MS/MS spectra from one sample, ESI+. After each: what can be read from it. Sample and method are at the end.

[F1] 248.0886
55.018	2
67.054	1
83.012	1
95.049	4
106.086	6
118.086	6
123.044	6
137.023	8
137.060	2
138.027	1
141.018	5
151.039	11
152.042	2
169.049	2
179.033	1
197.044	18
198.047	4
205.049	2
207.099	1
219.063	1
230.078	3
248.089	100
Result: Likely formula C11H15NO4 ([M+Na]+, ion C11H15NNaO4+). (p = 1.00). RT = 2.7 min.
Candidates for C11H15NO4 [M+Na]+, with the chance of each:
- mephenesin carbamate, Cc1ccccc1OCC(O)COC(N)=O (0.16)
- 3,5-dihydroxy-N-(1-hydroxy-2-methylpropan-2-yl)benzamide, CC(C)(CO)NC(=O)c1cc(O)cc(O)c1 (0.04)
- other (0.80)
Peak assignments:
- 55.018 = C3H3O+
- 67.054 = C5H7+
- 83.012 = C4H3O2+
- 95.049 = C6H7O+
- 106.086 = C4H12NO2+
- 118.086 = C5H12NO2+
- 123.044 = C7H7O2+
- 137.023 = C7H5O3+
- 137.060 = C8H9O2+
- 141.018 = C6H5O4+
- 151.039 = C8H7O3+ (C3H8NNaO lost)
- 169.049 = C8H9O4+ (C3H6NNa lost)
- 179.033 = C9H7O4+ (C2H8NNa lost)
- 230.078 = C11H13NNaO3+ (H2O lost)
- 248.089 = C11H15NNaO4+ precursor

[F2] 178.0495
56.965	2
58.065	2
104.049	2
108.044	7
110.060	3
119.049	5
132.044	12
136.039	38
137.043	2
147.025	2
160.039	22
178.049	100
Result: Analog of N-Acetyl Mesalazine (CC(=O)Nc1ccc(O)c(C(=O)O)c1); mass difference -18.0106, -H2O. That gives C9H8NO3+. Treat the relationship as a lead only. RT = 1.3 min.
Peak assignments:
- 108.044 = C6H6NO+ (C3H2O2 lost)
- 132.044 = C8H6NO+ (CH2O2 lost)
- 136.039 = C7H6NO2+ (C2H2O lost)
- 160.039 = C9H6NO2+ (H2O lost)
- 178.049 = C9H8NO3+ precursor

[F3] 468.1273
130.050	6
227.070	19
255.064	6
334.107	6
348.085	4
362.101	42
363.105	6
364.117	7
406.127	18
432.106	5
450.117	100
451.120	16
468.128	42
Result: The ion is C24H22NO9+. (p = 0.96). RT = 3.7 min.
Peak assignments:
- 130.050 = C5H8NO3+
- 227.070 = C14H11O3+
- 255.064 = C15H11O4+
- 334.107 = C20H16NO4+
- 348.085 = C20H14NO5+
- 362.101 = C21H16NO5+
- 364.117 = C21H18NO5+
- 406.127 = C23H20NO6+ (CH2O3 lost)
- 432.106 = C24H18NO7+ (2 H2O lost)
- 450.117 = C24H20NO8+ (H2O lost)
- 468.128 = C24H22NO9+ precursor

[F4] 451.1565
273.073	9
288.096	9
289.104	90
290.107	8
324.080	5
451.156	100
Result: Likely formula C20H28O10 ([M+Na]+, ion C20H28NaO10+). (p = 0.99). RT = 2.9 min.
Peak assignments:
- 273.073 = C13H14NaO5+
- 288.096 = C14H17NaO5+•
- 289.104 = C14H18NaO5+
- 451.156 = C20H28NaO10+ precursor

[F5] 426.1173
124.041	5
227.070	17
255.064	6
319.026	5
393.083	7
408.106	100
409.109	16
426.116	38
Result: Best ion formula, uncertain: C22H20NO8+. (p = 0.77). RT = 3.5 min.
Peak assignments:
- 227.070 = C14H11O3+
- 255.064 = C15H11O4+
- 408.106 = C22H18NO7+ (H2O lost)
- 426.116 = C22H20NO8+ precursor

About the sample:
Source: Alternaria
MS platform: Q Exactive
This injection: time: 3 weeks; material: fungal culture extract; extract: ethyl acetate; method: C18 reverse phase, positive ESI, Q Exactive
Data set: Chemical and Genetic Fungal Diversity
Tags: LCMS, ALTERNARIA
MassIVE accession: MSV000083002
